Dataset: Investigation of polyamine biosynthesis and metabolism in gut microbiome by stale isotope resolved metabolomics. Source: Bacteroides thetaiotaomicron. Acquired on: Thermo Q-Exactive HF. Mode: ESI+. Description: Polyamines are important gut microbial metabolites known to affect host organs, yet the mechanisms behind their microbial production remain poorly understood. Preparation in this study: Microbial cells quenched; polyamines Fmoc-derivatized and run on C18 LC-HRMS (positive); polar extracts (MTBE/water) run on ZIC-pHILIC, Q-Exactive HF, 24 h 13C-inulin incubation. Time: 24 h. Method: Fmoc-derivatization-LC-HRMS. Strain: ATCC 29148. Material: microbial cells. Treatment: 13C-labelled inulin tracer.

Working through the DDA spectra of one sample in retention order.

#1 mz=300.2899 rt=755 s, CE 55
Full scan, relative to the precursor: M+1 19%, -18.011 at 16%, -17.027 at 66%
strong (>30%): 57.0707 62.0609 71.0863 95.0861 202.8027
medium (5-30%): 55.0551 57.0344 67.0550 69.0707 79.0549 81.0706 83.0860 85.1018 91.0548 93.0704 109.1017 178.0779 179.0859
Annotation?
Fragments are those of a N-acylethanolamine. Mass fits NAE 16:0, C18H37NO2, as [M+H]+.
Fragment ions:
m/z 55.0551 C4H7+
m/z 57.0344 C3H5O+
m/z 57.0707 C4H9+
m/z 62.0609 C2H8NO+
m/z 67.0550 C5H7+
m/z 69.0707 C5H9+
m/z 71.0863 C5H11+
m/z 79.0549 C6H7+
m/z 81.0706 C6H9+
m/z 83.0860 C6H11+
m/z 85.1018 C6H13+
m/z 91.0548 C7H7+
m/z 93.0704 C7H9+
m/z 95.0861 C7H11+
m/z 109.1017 C8H13+

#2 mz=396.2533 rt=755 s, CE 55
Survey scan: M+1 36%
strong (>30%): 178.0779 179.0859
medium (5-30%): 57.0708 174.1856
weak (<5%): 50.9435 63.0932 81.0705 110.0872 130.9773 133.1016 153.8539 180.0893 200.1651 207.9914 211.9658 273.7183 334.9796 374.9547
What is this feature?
Ion formula C25H34NO3+; adduct and structure open.
Fragment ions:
m/z 57.0708 C4H9+
m/z 174.1856 C10H24NO+
m/z 178.0779 C14H10+•
m/z 179.0859 C14H11+

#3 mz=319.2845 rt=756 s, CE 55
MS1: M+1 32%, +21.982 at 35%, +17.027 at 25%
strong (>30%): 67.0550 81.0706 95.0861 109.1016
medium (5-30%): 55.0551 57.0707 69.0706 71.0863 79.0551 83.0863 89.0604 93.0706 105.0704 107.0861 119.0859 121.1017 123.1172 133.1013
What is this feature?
Likely formula C18H38O4 ([M+H]+, ion C18H39O4+).
Fragment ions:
m/z 55.0551 C4H7+
m/z 57.0707 C4H9+
m/z 67.0550 C5H7+
m/z 69.0706 C5H9+
m/z 71.0863 C5H11+
m/z 79.0551 C6H7+
m/z 81.0706 C6H9+
m/z 83.0863 C6H11+
m/z 93.0706 C7H9+
m/z 95.0861 C7H11+
m/z 105.0704 C8H9+
m/z 107.0861 C8H11+
m/z 109.1016 C8H13+
m/z 119.0859 C9H11+
m/z 121.1017 C9H13+
m/z 123.1172 C9H15+
m/z 133.1013 C10H13+

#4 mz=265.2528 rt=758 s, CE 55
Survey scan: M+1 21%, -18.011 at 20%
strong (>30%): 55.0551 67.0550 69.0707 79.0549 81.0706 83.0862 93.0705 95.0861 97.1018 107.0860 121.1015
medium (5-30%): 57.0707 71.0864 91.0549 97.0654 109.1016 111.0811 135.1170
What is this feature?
Ion formula C18H33O+; adduct and structure open.
Fragment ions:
m/z 55.0551 C4H7+
m/z 57.0707 C4H9+
m/z 67.0550 C5H7+
m/z 69.0707 C5H9+
m/z 71.0864 C5H11+
m/z 79.0549 C6H7+
m/z 81.0706 C6H9+
m/z 83.0862 C6H11+
m/z 91.0549 C7H7+
m/z 93.0705 C7H9+
m/z 95.0861 C7H11+
m/z 97.0654 C6H9O+
m/z 97.1018 C7H13+
m/z 107.0860 C8H11+
m/z 109.1016 C8H13+
m/z 111.0811 C7H11O+
m/z 121.1015 C9H13+
m/z 135.1170 C10H15+

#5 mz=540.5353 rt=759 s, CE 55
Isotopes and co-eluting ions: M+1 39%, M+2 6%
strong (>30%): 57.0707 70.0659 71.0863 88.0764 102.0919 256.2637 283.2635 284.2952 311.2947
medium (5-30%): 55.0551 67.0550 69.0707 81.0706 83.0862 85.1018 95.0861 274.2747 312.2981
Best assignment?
Ion formula C34H70NO3+; adduct and structure open. Class: Fatty Acyls.
Fragment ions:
m/z 55.0551 C4H7+
m/z 57.0707 C4H9+
m/z 67.0550 C5H7+
m/z 69.0707 C5H9+
m/z 70.0659 C4H8N+
m/z 71.0863 C5H11+
m/z 81.0706 C6H9+
m/z 83.0862 C6H11+
m/z 85.1018 C6H13+
m/z 88.0764 C4H10NO+
m/z 95.0861 C7H11+
m/z 102.0919 C5H12NO+
m/z 256.2637 C16H34NO+
m/z 274.2747 C16H36NO2+
m/z 283.2635 C18H35O2+
m/z 284.2952 C18H38NO+

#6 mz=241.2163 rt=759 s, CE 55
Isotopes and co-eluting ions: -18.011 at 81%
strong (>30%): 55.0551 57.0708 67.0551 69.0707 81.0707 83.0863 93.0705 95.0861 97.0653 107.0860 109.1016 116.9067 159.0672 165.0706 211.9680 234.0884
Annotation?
Likely formula C15H28O2 ([M+H]+, ion C15H29O2+).
Fragment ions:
m/z 55.0551 C4H7+
m/z 57.0708 C4H9+
m/z 67.0551 C5H7+
m/z 69.0707 C5H9+
m/z 81.0707 C6H9+
m/z 83.0863 C6H11+
m/z 93.0705 C7H9+
m/z 95.0861 C7H11+
m/z 97.0653 C6H9O+
m/z 107.0860 C8H11+
m/z 109.1016 C8H13+

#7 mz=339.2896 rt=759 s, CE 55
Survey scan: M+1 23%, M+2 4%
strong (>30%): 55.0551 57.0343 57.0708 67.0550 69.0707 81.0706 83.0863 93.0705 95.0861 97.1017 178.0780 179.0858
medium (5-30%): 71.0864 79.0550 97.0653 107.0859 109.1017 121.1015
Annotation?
Likely formula C21H40O4 ([M+H-H2O]+, ion C21H39O3+). Class: Glycerolipids.
Fragment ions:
m/z 55.0551 C4H7+
m/z 57.0343 C3H5O+
m/z 57.0708 C4H9+
m/z 67.0550 C5H7+
m/z 69.0707 C5H9+
m/z 71.0864 C5H11+
m/z 79.0550 C6H7+
m/z 81.0706 C6H9+
m/z 83.0863 C6H11+
m/z 93.0705 C7H9+
m/z 95.0861 C7H11+
m/z 97.0653 C6H9O+
m/z 97.1017 C7H13+
m/z 107.0859 C8H11+
m/z 109.1017 C8H13+
m/z 121.1015 C9H13+

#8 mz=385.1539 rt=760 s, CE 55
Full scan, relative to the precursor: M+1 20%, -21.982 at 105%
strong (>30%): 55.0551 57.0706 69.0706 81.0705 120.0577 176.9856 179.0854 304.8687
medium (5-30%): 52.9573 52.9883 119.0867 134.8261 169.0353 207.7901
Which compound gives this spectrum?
Likely formula C20H27O4P ([M+Na]+, ion C20H27NaO4P+). Class: Organic phosphoric acids and derivatives. Another ion of the same compound would help confirm this.
Fragment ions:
m/z 55.0551 C4H7+
m/z 57.0706 C4H9+
m/z 69.0706 C5H9+
m/z 81.0705 C6H9+
m/z 119.0867 C9H11+
m/z 120.0577 C8H8O+•
m/z 179.0854 C14H11+

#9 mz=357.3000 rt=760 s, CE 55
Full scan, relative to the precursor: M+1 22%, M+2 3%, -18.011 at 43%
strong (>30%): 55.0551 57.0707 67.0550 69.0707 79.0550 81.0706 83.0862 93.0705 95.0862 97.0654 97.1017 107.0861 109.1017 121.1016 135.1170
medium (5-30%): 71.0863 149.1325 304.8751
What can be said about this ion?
[M+H]+ of MG 18:1, C21H40O4.
Fragment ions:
m/z 55.0551 C4H7+
m/z 57.0707 C4H9+
m/z 67.0550 C5H7+
m/z 69.0707 C5H9+
m/z 71.0863 C5H11+
m/z 79.0550 C6H7+
m/z 81.0706 C6H9+
m/z 83.0862 C6H11+
m/z 93.0705 C7H9+
m/z 95.0862 C7H11+
m/z 97.0654 C6H9O+
m/z 97.1017 C7H13+
m/z 107.0861 C8H11+
m/z 109.1017 C8H13+
m/z 121.1016 C9H13+
m/z 135.1170 C10H15+
m/z 149.1325 C11H17+

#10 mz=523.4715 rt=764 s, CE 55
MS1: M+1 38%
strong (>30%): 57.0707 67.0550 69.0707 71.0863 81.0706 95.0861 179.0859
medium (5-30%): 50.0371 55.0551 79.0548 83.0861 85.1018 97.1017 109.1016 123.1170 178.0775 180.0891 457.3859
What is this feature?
Likely formula C33H64O5 ([M+H-H2O]+, ion C33H63O4+). Class: Glycerolipids.
Fragment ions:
m/z 55.0551 C4H7+
m/z 57.0707 C4H9+
m/z 67.0550 C5H7+
m/z 69.0707 C5H9+
m/z 71.0863 C5H11+
m/z 79.0548 C6H7+
m/z 81.0706 C6H9+
m/z 83.0861 C6H11+
m/z 85.1018 C6H13+
m/z 95.0861 C7H11+
m/z 97.1017 C7H13+
m/z 109.1016 C8H13+
m/z 123.1170 C9H15+

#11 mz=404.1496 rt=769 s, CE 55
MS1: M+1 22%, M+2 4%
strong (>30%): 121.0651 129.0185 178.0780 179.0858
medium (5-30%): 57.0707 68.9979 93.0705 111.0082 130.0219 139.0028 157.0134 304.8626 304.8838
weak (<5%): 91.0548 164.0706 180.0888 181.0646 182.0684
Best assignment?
Tentative composition C24H22NO5+.
Fragment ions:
m/z 57.0707 C4H9+
m/z 68.9979 C3HO2+
m/z 93.0705 C7H9+
m/z 111.0082 C5H3O3+
m/z 121.0651 C8H9O+
m/z 129.0185 C5H5O4+
m/z 157.0134 C6H5O5+
m/z 164.0706 C9H10NO2+
m/z 178.0780 C14H10+•
m/z 179.0858 C14H11+

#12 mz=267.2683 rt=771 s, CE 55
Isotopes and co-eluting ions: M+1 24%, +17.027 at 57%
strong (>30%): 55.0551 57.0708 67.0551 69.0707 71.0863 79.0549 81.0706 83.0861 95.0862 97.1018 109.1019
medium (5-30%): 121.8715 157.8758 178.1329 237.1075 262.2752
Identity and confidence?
Ion formula C18H35O+; adduct and structure open. Class: Fatty Acyls.
Fragment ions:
m/z 55.0551 C4H7+
m/z 57.0708 C4H9+
m/z 67.0551 C5H7+
m/z 69.0707 C5H9+
m/z 71.0863 C5H11+
m/z 79.0549 C6H7+
m/z 81.0706 C6H9+
m/z 83.0861 C6H11+
m/z 95.0862 C7H11+
m/z 97.1018 C7H13+
m/z 109.1019 C8H13+

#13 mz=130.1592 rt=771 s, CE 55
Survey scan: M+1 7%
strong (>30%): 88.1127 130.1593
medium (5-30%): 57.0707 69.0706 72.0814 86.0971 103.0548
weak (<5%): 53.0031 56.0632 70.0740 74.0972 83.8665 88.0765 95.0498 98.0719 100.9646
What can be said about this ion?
Ion formula C8H20N+; adduct and structure open. Class: Organonitrogen compounds.
Fragment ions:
m/z 57.0707 C4H9+ loss of C4H11N
m/z 69.0706 C5H9+ loss of C3H11N
m/z 72.0814 C4H10N+ loss of C4H10
m/z 86.0971 C5H12N+ loss of C3H8
m/z 88.1127 C5H14N+ loss of C3H6
m/z 130.1593 C8H20N+ precursor

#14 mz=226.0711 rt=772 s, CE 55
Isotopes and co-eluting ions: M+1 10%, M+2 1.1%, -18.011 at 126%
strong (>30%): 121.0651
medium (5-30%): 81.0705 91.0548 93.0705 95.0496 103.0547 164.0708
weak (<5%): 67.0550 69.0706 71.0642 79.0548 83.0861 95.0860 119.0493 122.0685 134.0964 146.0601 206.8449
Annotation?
Likely formula C10H11NO5 ([M+H]+, ion C10H12NO5+).
Fragment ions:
m/z 81.0705 C6H9+
m/z 91.0548 C7H7+
m/z 93.0705 C7H9+
m/z 95.0496 C6H7O+
m/z 103.0547 C8H7+
m/z 121.0651 C8H9O+
m/z 164.0708 C9H10NO2+ loss of CH2O3
Structure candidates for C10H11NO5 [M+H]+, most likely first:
carboxy-[2-(4-hydroxyphenyl)ethyl]carbamic acid, O=C(O)N(CCc1ccc(O)cc1)C(=O)O (13%)
other (87%)

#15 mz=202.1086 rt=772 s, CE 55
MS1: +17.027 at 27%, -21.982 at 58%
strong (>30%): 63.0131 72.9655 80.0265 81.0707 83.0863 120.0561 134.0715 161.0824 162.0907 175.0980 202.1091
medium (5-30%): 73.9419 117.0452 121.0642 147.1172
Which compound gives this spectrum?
Ion formula C10H12N5+; adduct and structure open.
Fragment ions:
m/z 81.0707 C6H9+
m/z 117.0452 C7H5N2+ loss of C3H7N3
m/z 120.0561 C6H6N3+ loss of C4H6N2
m/z 121.0642 C6H7N3+•
m/z 134.0715 C7H8N3+ loss of C3H4N2
m/z 161.0824 C8H9N4+ loss of C2H3N
m/z 162.0907 C8H10N4+•
m/z 175.0980 C9H11N4+ loss of HCN
m/z 202.1091 C10H12N5+ precursor

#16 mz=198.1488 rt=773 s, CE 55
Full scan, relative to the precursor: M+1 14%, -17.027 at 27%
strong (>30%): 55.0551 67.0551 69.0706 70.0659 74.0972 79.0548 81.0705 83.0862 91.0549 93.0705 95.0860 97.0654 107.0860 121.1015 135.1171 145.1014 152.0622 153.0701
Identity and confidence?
Ion formula C11H20NO2+; adduct and structure open.
Fragment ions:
m/z 55.0551 C4H7+
m/z 67.0551 C5H7+
m/z 69.0706 C5H9+
m/z 70.0659 C4H8N+
m/z 74.0972 C4H12N+
m/z 79.0548 C6H7+
m/z 81.0705 C6H9+
m/z 83.0862 C6H11+
m/z 91.0549 C7H7+
m/z 93.0705 C7H9+
m/z 95.0860 C7H11+
m/z 97.0654 C6H9O+
m/z 107.0860 C8H11+ loss of C3H9NO2
m/z 121.1015 C9H13+ loss of C2H7NO2
m/z 135.1171 C10H15+ loss of CH5NO2
m/z 145.1014 C11H13+ loss of 2 H2O + NH3

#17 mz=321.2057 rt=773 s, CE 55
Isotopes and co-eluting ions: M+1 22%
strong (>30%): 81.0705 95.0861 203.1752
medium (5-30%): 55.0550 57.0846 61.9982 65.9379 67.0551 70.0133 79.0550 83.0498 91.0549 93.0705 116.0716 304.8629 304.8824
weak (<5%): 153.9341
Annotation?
Ion formula C19H29O4+; adduct and structure open.
Fragment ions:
m/z 55.0550 C4H7+
m/z 67.0551 C5H7+
m/z 79.0550 C6H7+
m/z 81.0705 C6H9+
m/z 83.0498 C5H7O+
m/z 91.0549 C7H7+
m/z 93.0705 C7H9+
m/z 95.0861 C7H11+

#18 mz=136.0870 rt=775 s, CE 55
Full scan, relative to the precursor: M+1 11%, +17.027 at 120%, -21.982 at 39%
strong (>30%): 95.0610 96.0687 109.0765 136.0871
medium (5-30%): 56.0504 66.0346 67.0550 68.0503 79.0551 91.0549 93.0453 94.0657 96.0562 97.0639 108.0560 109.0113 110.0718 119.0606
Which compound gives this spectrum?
Ion formula C7H10N3+; adduct and structure open.
Fragment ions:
m/z 56.0504 C3H6N+ loss of C4H4N2
m/z 66.0346 C4H4N+ loss of C3H6N2
m/z 67.0550 C5H7+ loss of C2H3N3
m/z 68.0503 C4H6N+ loss of C3H4N2
m/z 79.0551 C6H7+ loss of CH3N3
m/z 93.0453 C5H5N2+ loss of C2H5N
m/z 94.0657 C6H8N+ loss of CH2N2
m/z 95.0610 C5H7N2+ loss of C2H3N
m/z 96.0562 C4H6N3+ loss of C3H4
m/z 108.0560 C5H6N3+ loss of C2H4
m/z 109.0765 C6H9N2+ loss of HCN
m/z 110.0718 C5H8N3+ loss of C2H2
m/z 119.0606 C7H7N2+ loss of NH3
m/z 136.0871 C7H10N3+ precursor

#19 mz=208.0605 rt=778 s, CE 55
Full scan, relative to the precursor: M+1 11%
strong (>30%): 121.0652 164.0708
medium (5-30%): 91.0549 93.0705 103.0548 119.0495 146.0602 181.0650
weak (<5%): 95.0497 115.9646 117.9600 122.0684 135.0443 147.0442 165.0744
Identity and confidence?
Ion formula C10H10NO4+; adduct and structure open.
Fragment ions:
m/z 91.0549 C7H7+
m/z 93.0705 C7H9+
m/z 95.0497 C6H7O+
m/z 103.0548 C8H7+
m/z 119.0495 C8H7O+ loss of C2H3NO3
m/z 121.0652 C8H9O+ loss of C2HNO3
m/z 135.0443 C8H7O2+ loss of C2H3NO2
m/z 146.0602 C9H8NO+ loss of CH2O3
m/z 164.0708 C9H10NO2+ loss of CO2

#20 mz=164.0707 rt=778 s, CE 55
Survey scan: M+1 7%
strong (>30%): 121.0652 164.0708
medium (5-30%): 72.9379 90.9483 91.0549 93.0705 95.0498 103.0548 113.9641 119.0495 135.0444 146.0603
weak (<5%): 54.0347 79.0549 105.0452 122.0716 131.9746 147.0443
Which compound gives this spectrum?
Ion formula C9H10NO2+; adduct and structure open.
Fragment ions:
m/z 54.0347 C3H4N+
m/z 91.0549 C7H7+ loss of C2H3NO2
m/z 93.0705 C7H9+ loss of C2HNO2
m/z 95.0498 C6H7O+ loss of C3H3NO
m/z 103.0548 C8H7+ loss of CH3NO2
m/z 119.0495 C8H7O+ loss of CH3NO
m/z 121.0652 C8H9O+ loss of HNCO
m/z 135.0444 C8H7O2+ loss of CH3N
m/z 146.0603 C9H8NO+ loss of H2O
m/z 164.0708 C9H10NO2+ precursor

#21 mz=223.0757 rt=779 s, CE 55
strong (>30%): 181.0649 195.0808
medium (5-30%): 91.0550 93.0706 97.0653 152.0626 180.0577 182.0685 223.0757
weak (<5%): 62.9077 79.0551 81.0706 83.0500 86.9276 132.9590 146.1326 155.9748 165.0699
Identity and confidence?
Ion formula C15H11O2+; adduct and structure open.
Fragment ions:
m/z 91.0550 C7H7+
m/z 181.0649 C13H9O+ loss of C2H2O
m/z 195.0808 C14H11O+ loss of CO
m/z 223.0757 C15H11O2+ precursor

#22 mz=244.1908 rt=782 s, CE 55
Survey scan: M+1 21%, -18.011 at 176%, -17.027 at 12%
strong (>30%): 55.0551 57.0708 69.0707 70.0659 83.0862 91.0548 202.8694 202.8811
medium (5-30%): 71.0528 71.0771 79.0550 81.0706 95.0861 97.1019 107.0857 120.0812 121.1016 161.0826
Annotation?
Ion formula C13H26NO3+; adduct and structure open.
Fragment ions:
m/z 55.0551 C4H7+
m/z 57.0708 C4H9+
m/z 69.0707 C5H9+
m/z 70.0659 C4H8N+
m/z 79.0550 C6H7+
m/z 81.0706 C6H9+
m/z 83.0862 C6H11+
m/z 91.0548 C7H7+
m/z 95.0861 C7H11+
m/z 97.1019 C7H13+
m/z 107.0857 C8H11+
m/z 120.0812 C8H10N+
m/z 121.1016 C9H13+

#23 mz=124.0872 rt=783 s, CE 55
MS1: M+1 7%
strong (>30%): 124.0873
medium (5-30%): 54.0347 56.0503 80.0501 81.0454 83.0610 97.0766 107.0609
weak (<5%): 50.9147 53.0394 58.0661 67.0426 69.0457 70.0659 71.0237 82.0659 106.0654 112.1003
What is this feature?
Ion formula C6H10N3+; adduct and structure open.
Fragment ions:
m/z 53.0394 C4H5+ loss of C2H5N3
m/z 54.0347 C3H4N+ loss of C3H6N2
m/z 56.0503 C3H6N+ loss of C3H4N2
m/z 58.0661 C3H8N+ loss of C3H2N2
m/z 69.0457 C3H5N2+ loss of C3H5N
m/z 70.0659 C4H8N+ loss of C2H2N2
m/z 80.0501 C5H6N+ loss of CH4N2
m/z 81.0454 C4H5N2+ loss of C2H5N
m/z 82.0659 C5H8N+ loss of CH2N2
m/z 83.0610 C4H7N2+ loss of C2H3N
m/z 97.0766 C5H9N2+ loss of HCN
m/z 107.0609 C6H7N2+ loss of NH3
m/z 124.0873 C6H10N3+ precursor

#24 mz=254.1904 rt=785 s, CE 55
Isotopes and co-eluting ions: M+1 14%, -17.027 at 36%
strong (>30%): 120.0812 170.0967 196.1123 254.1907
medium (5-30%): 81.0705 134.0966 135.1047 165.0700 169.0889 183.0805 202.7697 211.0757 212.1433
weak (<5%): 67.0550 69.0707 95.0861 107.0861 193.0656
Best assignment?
Ion formula C18H24N+; adduct and structure open.
Fragment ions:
m/z 67.0550 C5H7+
m/z 69.0707 C5H9+
m/z 81.0705 C6H9+
m/z 95.0861 C7H11+
m/z 107.0861 C8H11+
m/z 120.0812 C8H10N+
m/z 134.0966 C9H12N+
m/z 135.1047 C9H13N+•
m/z 170.0967 C12H12N+ loss of C6H12
m/z 196.1123 C14H14N+ loss of C4H10
m/z 212.1433 C15H18N+ loss of C3H6
m/z 254.1907 C18H24N+ precursor

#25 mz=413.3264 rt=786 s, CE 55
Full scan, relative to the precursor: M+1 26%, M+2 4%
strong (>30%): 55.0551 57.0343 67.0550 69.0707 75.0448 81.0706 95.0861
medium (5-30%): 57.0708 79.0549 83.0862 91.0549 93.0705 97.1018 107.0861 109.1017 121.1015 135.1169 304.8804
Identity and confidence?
Likely formula C24H44O5 ([M+H]+, ion C24H45O5+). Class: Glycerolipids.
Fragment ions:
m/z 55.0551 C4H7+
m/z 57.0343 C3H5O+
m/z 57.0708 C4H9+
m/z 67.0550 C5H7+
m/z 69.0707 C5H9+
m/z 75.0448 C3H7O2+
m/z 79.0549 C6H7+
m/z 81.0706 C6H9+
m/z 83.0862 C6H11+
m/z 91.0549 C7H7+
m/z 93.0705 C7H9+
m/z 95.0861 C7H11+
m/z 97.1018 C7H13+
m/z 107.0861 C8H11+
m/z 109.1017 C8H13+
m/z 121.1015 C9H13+
m/z 135.1169 C10H15+

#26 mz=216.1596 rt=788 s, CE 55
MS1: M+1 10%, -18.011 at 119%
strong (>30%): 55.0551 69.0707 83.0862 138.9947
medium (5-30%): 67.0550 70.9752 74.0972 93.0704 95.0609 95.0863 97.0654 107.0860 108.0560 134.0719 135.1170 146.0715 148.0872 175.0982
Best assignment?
Ion formula C11H22NO3+; adduct and structure open.
Fragment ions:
m/z 55.0551 C4H7+
m/z 67.0550 C5H7+
m/z 69.0707 C5H9+
m/z 74.0972 C4H12N+
m/z 83.0862 C6H11+
m/z 93.0704 C7H9+
m/z 95.0863 C7H11+
m/z 97.0654 C6H9O+
m/z 107.0860 C8H11+
m/z 135.1170 C10H15+ loss of CH7NO3

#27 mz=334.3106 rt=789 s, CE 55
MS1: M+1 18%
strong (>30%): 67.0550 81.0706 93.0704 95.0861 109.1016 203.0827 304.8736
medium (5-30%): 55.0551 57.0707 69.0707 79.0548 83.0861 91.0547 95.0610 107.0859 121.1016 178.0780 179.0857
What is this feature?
Ion formula C22H40NO+; adduct and structure open.
Fragment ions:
m/z 55.0551 C4H7+
m/z 57.0707 C4H9+
m/z 67.0550 C5H7+
m/z 69.0707 C5H9+
m/z 79.0548 C6H7+
m/z 81.0706 C6H9+
m/z 83.0861 C6H11+
m/z 91.0547 C7H7+
m/z 93.0704 C7H9+
m/z 95.0861 C7H11+
m/z 107.0859 C8H11+
m/z 109.1016 C8H13+
m/z 121.1016 C9H13+

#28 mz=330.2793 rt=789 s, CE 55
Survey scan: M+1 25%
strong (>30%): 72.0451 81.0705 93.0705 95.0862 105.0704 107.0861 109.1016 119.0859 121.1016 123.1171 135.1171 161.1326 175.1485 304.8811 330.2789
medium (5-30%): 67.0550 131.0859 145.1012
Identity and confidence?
Ion formula C22H36NO+; adduct and structure open.
Fragment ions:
m/z 67.0550 C5H7+
m/z 72.0451 C3H6NO+
m/z 81.0705 C6H9+
m/z 93.0705 C7H9+
m/z 95.0862 C7H11+
m/z 105.0704 C8H9+
m/z 107.0861 C8H11+
m/z 109.1016 C8H13+
m/z 119.0859 C9H11+
m/z 121.1016 C9H13+
m/z 123.1171 C9H15+
m/z 131.0859 C10H11+
m/z 135.1171 C10H15+
m/z 145.1012 C11H13+
m/z 161.1326 C12H17+
m/z 175.1485 C13H19+
m/z 330.2789 C22H36NO+ precursor

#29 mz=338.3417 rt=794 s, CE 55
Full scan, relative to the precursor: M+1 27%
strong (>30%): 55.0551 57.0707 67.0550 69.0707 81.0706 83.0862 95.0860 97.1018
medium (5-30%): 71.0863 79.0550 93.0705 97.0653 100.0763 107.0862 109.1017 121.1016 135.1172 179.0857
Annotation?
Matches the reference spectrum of FA 22:1 amide: C22H43NO, ion [M+H]+. Compound class: fatty acid amide.
Fragment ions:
m/z 55.0551 C4H7+
m/z 57.0707 C4H9+
m/z 67.0550 C5H7+
m/z 69.0707 C5H9+
m/z 71.0863 C5H11+
m/z 81.0706 C6H9+
m/z 83.0862 C6H11+
m/z 93.0705 C7H9+
m/z 95.0860 C7H11+
m/z 97.0653 C6H9O+
m/z 97.1018 C7H13+
m/z 100.0763 C5H10NO+
m/z 107.0862 C8H11+
m/z 109.1017 C8H13+
m/z 121.1016 C9H13+
m/z 135.1172 C10H15+
